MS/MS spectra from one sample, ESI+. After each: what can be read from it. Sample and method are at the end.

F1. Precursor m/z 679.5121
LARGE (over 30%): 679.5124 [C36H67N6O6+ (precursor)] 209.1651 [C12H21N2O+] 114.0915 [C6H12NO+] | MEDIUM (10 to 30%): 661.5020 [C36H65N6O5+] 435.3340 [C24H43N4O3+] 322.2496 [C18H32N3O2+] 228.1603 [C12H22NO3+] | SMALL (up to 10%): 566.4338 [C35H56N3O3+] 548.4198 538.8242 486.8871 452.3606 [C24H46N5O3+] 341.2453 [C19H29N6+] 227.1750 [C12H23N2O2+] 226.1912 [C12H24N3O+] 201.9834 160.1763 113.1079 [C6H13N2+] 96.0807 [C6H10N+]
ID: Composition C36H67N6O6+; not identified further. Class: Lactams. It comes off at 313 s.

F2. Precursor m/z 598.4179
LARGE (over 30%): 598.4191 [C30H56N5O7+ (precursor)] 228.1599 [C12H22NO3+] 210.1491 [C12H20NO2+] 196.1335 [C11H18NO2+] | MEDIUM (10 to 30%): 581.3913 [C30H53N4O7+] 566.3934 [C29H52N5O6+] 471.3569 355.2232 [C18H31N2O5+] 354.2395 [C18H32N3O4+] 337.2120 [C18H29N2O4+] 336.2286 [C18H30N3O3+] 323.1965 [C17H27N2O4+] 244.2020 [C12H26N3O2+] 227.1760 [C12H23N2O2+] 209.1648 [C12H21N2O+] 182.1542 [C11H20NO+] 128.0707 [C6H10NO2+] 114.0551 [C5H8NO2+] 100.1123 [C6H14N+] | SMALL (up to 10%): 580.4060 [C30H54N5O6+] 549.3669 [C29H49N4O6+] 454.3288 [C24H44N3O5+] 322.2126 [C17H28N3O3+] 245.1862 [C12H25N2O3+] 213.1596 [C11H21N2O2+] 140.0703 [C7H10NO2+] 129.0552 [C6H9O3+] 111.0441 [C6H7O2+]
ID: Likely formula C30H55N5O7 ([M+H]+, ion C30H56N5O7+). Class: Fatty Acyls. It comes off at 317 s.

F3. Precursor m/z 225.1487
LARGE (over 30%): 207.1381 [C13H19O2+] 123.1169 [C9H15+] 85.0286 [C4H5O2+] | MEDIUM (10 to 30%): 225.1482 [C13H21O3+ (precursor)] | SMALL (up to 10%): 189.1277 [C13H17O+] 167.1068 [C10H15O2+] 165.1275 [C11H17O+] 165.0911 151.0755 [C9H11O2+] 149.0962 [C10H13O+] 147.1169 139.1117 137.0962 [C9H13O+] 125.0963 [C8H13O+] 123.0806 [C8H11O+] 121.1012 [C9H13+] 119.0858 109.1013 109.0648 [C7H9O+] 107.0856 [C8H11+] 99.0441 [C5H7O2+] 97.0648 95.0855 93.0700 81.0701
ID: Composition C13H21O3+; not identified further. It comes off at 318 s.

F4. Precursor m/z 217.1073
LARGE (over 30%): 217.1073 [C10H17O5+ (precursor)] 173.0810 [C8H13O4+] 155.0704 [C8H11O3+] 111.0441 [C6H7O2+] | MEDIUM (10 to 30%): 129.0547 [C6H9O3+] 115.0391 [C5H7O3+] 101.0598 [C5H9O2+] 83.0493 [C5H7O+] | SMALL (up to 10%): 199.0966 [C10H15O4+] 127.0755 [C7H11O2+] 115.0949 114.0914 89.0598 [C4H9O2+] 89.0235 87.0442 85.0650 [C5H9O+]
ID: Composition C10H17O5+; not identified further. It comes off at 318 s.

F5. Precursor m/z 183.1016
LARGE (over 30%): 165.0912 [C10H13O2+] 147.0806 [C10H11O+] 123.0805 [C8H11O+] 113.9638 95.0857 [C7H11+] | MEDIUM (10 to 30%): 183.1017 [C10H15O3+ (precursor)] 137.0962 [C9H13O+] 131.9744 119.0857 [C9H11+] 105.0700 [C8H9+] 99.0442 [C5H7O2+] 97.0649 [C6H9O+] 95.0493 [C6H7O+] 93.0700 [C7H9+] 85.0286 [C4H5O2+] 81.0701 [C6H9+] | SMALL (up to 10%): 159.9693 141.9587 141.0910 [C8H13O2+] 125.0599 [C7H9O2+] 123.1164 121.0648 [C8H9O+] 109.1012 [C8H13+] 109.0649 [C7H9O+] 107.0856 [C8H11+] 107.0492 [C7H7O+] 91.0543 [C7H7+] 79.0544 [C6H7+]
ID: Composition C10H15O3+; not identified further. It comes off at 322 s.

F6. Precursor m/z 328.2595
LARGE (over 30%): 328.2593 [C17H34N3O3+ (precursor)] 198.1487 [C11H20NO2+] 170.1538 [C10H20NO+] 114.0913 [C6H12NO+] | MEDIUM (10 to 30%): 241.1545 [C12H21N2O3+] | SMALL (up to 10%): 310.2485 224.1280 206.1174 197.1648 180.1382 178.1225 131.1178 [C6H15N2O+] 128.0705 [C6H10NO2+] 110.0600 96.0807 [C6H10N+] 88.1121 [C5H14N+] 85.0648
ID: Likely formula C17H33N3O3 ([M+H]+, ion C17H34N3O3+). It comes off at 323 s.

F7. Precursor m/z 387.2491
LARGE (over 30%): 210.1490 [C12H20NO2+] | MEDIUM (10 to 30%): 387.2491 [C19H35N2O6+ (precursor)] 369.2387 [C19H33N2O5+] 337.2123 [C18H29N2O4+] 242.1752 [C13H24NO3+] 228.1597 [C12H22NO3+] 182.1541 [C11H20NO+] 128.0707 [C6H10NO2+] 100.1121 [C6H14N+] | SMALL (up to 10%): 355.2230 [C18H31N2O5+] 259.2016 [C13H27N2O3+] 245.1861 227.1756 [C12H23N2O2+] 209.1652 192.1383 147.1169 140.0706 [C7H10NO2+] 112.0757 111.0441 [C6H7O2+] 100.0758 83.0857
ID: Composition C19H35N2O6+; not identified further. It comes off at 326 s.

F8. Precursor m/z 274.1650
LARGE (over 30%): 242.1387 [C12H20NO4+] 192.1019 [C11H14NO2+] 100.0757 [C5H10NO+] | MEDIUM (10 to 30%): 274.1649 [C13H24NO5+ (precursor)] 210.1125 [C11H16NO3+] 164.1071 [C10H14NO+] 115.0754 [C6H11O2+] 111.0441 [C6H7O2+] | SMALL (up to 10%): 214.1438 [C11H20NO3+] 166.1227 [C10H16NO+] 161.0811 143.0704 132.1020 [C6H14NO2+] 129.0546 83.0493
ID: Likely formula C13H23NO5 ([M+H]+, ion C13H24NO5+). Class: Fatty Acyls. It comes off at 330 s.

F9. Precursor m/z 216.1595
LARGE (over 30%): 216.1594 [C11H22NO3+ (precursor)] 129.0546 [C6H9O3+] 88.1122 [C5H14N+] | MEDIUM (10 to 30%): 184.1333 [C10H18NO2+] 101.0598 [C5H9O2+] | SMALL (up to 10%): 199.1517 199.0959 198.1490 [C11H20NO2+] 185.0812 181.1231 [C11H17O2+] 181.0858 171.1568 170.1538 [C10H20NO+] 167.0702 163.1114 155.1071 [C9H15O2+] 149.0599 139.0752 [C8H11O2+] 128.0705 [C6H10NO2+] 121.1014 121.0648 [C8H9O+] 114.0915 [C6H12NO+] 114.0552 [C5H8NO2+] 97.0285 [C5H5O2+] 95.0855 93.0698 86.0964 86.0603 [C4H8NO+]
ID: Likely formula C11H21NO3 ([M+H]+, ion C11H22NO3+). It comes off at 331 s.

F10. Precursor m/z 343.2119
LARGE (over 30%): 325.2018 [C18H29O5+] 307.1909 [C18H27O4+] 289.1798 [C18H25O3+] 271.1692 [C18H23O2+] 267.1595 [C15H23O4+] 263.1645 [C16H23O3+] 261.1849 [C17H25O2+] 251.1281 245.1539 [C16H21O2+] 243.1744 [C17H23O+] 241.1438 [C13H21O4+] 235.1696 [C15H23O2+] 233.1174 225.1122 [C12H17O4+] 221.1537 [C14H21O2+] 217.1586 [C15H21O+] 205.1224 198.1491 195.1378 [C12H19O2+] 187.1119 [C13H15O+] 179.1067 [C11H15O2+] 170.1538 165.0910 [C10H13O2+] 159.1170 [C12H15+] 149.0962 [C10H13O+] 139.0754 [C8H11O2+] 111.0443 [C6H7O2+] 107.0856 [C8H11+]
ID: Likely formula C18H30O6 ([M+H]+, ion C18H31O6+). It comes off at 334 s.

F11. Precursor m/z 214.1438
LARGE (over 30%): 214.1438 [C11H20NO3+ (precursor)] 196.1333 [C11H18NO2+] 168.1385 [C10H18NO+] 101.0598 [C5H9O2+] | MEDIUM (10 to 30%): 179.1068 [C11H15O2+] 121.0648 [C8H9O+] 88.1122 [C5H14N+] 83.0494 [C5H7O+] | SMALL (up to 10%): 197.1173 [C11H17O3+] 182.1178 [C10H16NO2+] 172.1335 [C9H18NO2+] 161.0962 [C11H13O+] 154.1225 151.1117 133.1012 132.1020 [C6H14NO2+] 126.1279 114.0915 [C6H12NO+] 114.0551 [C5H8NO2+] 100.0393
ID: Likely formula C11H19NO3 ([M+H]+, ion C11H20NO3+). It comes off at 335 s.

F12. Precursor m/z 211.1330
LARGE (over 30%): 153.0912 [C9H13O2+] | MEDIUM (10 to 30%): 211.1316 [C12H19O3+ (precursor)] 194.1177 193.1224 [C12H17O2+] 151.1120 [C10H15O+] 135.0806 [C9H11O+] 133.1013 [C10H13+] 109.0649 [C7H9O+] 99.0442 [C5H7O2+] | SMALL (up to 10%): 175.1120 [C12H15O+] 149.0600 [C9H9O2+] 147.1170 [C11H15+] 141.0911 [C8H13O2+] 137.0964 [C9H13O+] 127.0756 125.0962 124.0394 123.0805 [C8H11O+] 119.0857 111.0805 109.1013 107.0856 [C8H11+] 105.0699 [C8H9+] 105.0336 97.0285 [C5H5O2+] 95.0857 [C7H11+] 93.0700 [C7H9+] 81.0709
ID: Composition C12H19O3+; not identified further. It comes off at 336 s.

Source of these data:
Source given for the study: environmental samples
Acquired on: Q Exactive
Study design: Environmental dissolved organic matter (DOM) samples were collected from coral reefs in Mo'orea, Polynesia in 2021, apparently in a diel sampling design.
Setting: coral reef
Material: reef water dissolved organic matter
Data set: Moorea2021 Diel PearlJam Recharge
